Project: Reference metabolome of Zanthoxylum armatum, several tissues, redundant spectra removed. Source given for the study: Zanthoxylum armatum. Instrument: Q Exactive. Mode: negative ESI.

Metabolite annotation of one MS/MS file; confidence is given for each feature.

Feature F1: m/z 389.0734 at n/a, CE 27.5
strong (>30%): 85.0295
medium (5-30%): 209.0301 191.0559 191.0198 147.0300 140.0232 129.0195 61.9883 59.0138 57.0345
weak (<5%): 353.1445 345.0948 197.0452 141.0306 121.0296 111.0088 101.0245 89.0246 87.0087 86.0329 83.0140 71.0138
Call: Composition C15H17O12-; not identified further. Confidence 1.00.
Peaks: 209.0301 = C6H9O8-; 191.0559 = C7H11O6-; 191.0198 = C6H7O7-; 147.0300 = C5H7O5-; 129.0195 = C5H5O4-; 89.0246 = C3H5O3-; 85.0295 = C4H5O2-; 71.0138 = C3H3O2-; 59.0138 = C2H3O2-; 57.0345 = C3H5O-

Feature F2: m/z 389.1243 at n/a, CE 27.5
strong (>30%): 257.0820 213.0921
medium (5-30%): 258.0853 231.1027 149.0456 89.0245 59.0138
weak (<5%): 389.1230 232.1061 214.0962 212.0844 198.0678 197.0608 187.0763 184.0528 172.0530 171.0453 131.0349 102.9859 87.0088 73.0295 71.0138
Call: C20H21O8-; most likely C20H22O8 as [M-H]-. No structure assigned. Confidence 0.74.
Peaks: 389.1230 = C20H21O8- precursor; 257.0820 = C15H13O4-; 231.1027 = C14H15O3-; 213.0921 = C14H13O2-; 149.0456 = C5H9O5-; 89.0245 = C3H5O3-; 59.0138 = C2H3O2-

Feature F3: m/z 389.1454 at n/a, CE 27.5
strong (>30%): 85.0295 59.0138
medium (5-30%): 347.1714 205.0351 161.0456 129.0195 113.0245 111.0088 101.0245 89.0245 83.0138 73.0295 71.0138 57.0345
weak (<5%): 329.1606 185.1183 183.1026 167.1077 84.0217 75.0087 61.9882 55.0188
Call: C17H25O10-; most likely C17H26O10 as [M-H]-. No structure assigned. Confidence 0.87.
Peaks: 205.0351 = C7H9O7-; 185.1183 = C10H17O3-; 161.0456 = C6H9O5-; 129.0195 = C5H5O4-; 113.0245 = C5H5O3-; 111.0088 = C5H3O3-; 101.0245 = C4H5O3-; 89.0245 = C3H5O3-; 85.0295 = C4H5O2-; 83.0138 = C4H3O2-; 73.0295 = C3H5O2-; 71.0138 = C3H3O2-; 59.0138 = C2H3O2-; 57.0345 = C3H5O-; 55.0188 = C3H3O-

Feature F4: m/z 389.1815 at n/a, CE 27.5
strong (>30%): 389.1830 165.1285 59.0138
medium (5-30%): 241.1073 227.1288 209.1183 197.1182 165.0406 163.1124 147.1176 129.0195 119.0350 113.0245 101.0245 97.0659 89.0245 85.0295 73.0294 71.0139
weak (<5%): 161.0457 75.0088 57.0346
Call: C18H29O9-; most likely C18H30O9 as [M-H]-. No structure assigned. Likely class: Fatty Acyls. Confidence 0.92.
Peaks: 389.1830 = C18H29O9- precursor; 227.1288 = C12H19O4-; 209.1183 = C12H17O3-; 197.1182 = C11H17O3-; 165.1285 = C11H17O-; 165.0406 = C5H9O6-; 163.1124 = C11H15O-; 161.0457 = C6H9O5-; 147.1176 = C11H15-; 129.0195 = C5H5O4-; 119.0350 = C4H7O4-; 113.0245 = C5H5O3-; 101.0245 = C4H5O3-; 97.0659 = C6H9O-; 89.0245 = C3H5O3-; 85.0295 = C4H5O2-; 75.0088 = C2H3O3-; 73.0294 = C3H5O2-; 71.0139 = C3H3O2-; 59.0138 = C2H3O2-; 57.0346 = C3H5O-

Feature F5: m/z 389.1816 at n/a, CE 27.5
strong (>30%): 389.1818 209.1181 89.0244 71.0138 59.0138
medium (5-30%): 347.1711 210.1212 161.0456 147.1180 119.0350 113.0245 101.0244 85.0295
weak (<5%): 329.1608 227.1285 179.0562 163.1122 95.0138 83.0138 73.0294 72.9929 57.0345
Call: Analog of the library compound (CC(C)=CCc1cc(OC2OC(CO)C(O)C(O)C2O)cc(CC=C(C)C)c1C(O)C(=O)O); mass difference -76.0313, -C6H4. So [M-H]- of C18H30O9. The link is tentative.
Peaks: 389.1818 = C18H29O9- precursor; 227.1285 = C12H19O4-; 209.1181 = C12H17O3-; 179.0562 = C6H11O6-; 119.0350 = C4H7O4-; 113.0245 = C5H5O3-; 101.0244 = C4H5O3-; 95.0138 = C5H3O2-; 89.0244 = C3H5O3-; 85.0295 = C4H5O2-; 83.0138 = C4H3O2-; 73.0294 = C3H5O2-; 72.9929 = C2HO3-; 71.0138 = C3H3O2-; 59.0138 = C2H3O2-; 57.0345 = C3H5O-
